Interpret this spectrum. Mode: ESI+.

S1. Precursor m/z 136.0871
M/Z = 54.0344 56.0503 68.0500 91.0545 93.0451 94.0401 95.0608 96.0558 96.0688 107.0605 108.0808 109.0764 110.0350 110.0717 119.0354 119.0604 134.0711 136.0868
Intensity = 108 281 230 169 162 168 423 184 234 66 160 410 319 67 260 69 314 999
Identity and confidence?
The ion is C7H10N3+. (p = 0.95). Retention 4.4 min.

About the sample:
Source: Mus musculus
MS platform: Q Exactive Plus
Intestine segment position: A
Treatment: vehicle
Time: 10 days of treatment
Health: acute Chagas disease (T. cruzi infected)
Material: large intestine tissue
Study: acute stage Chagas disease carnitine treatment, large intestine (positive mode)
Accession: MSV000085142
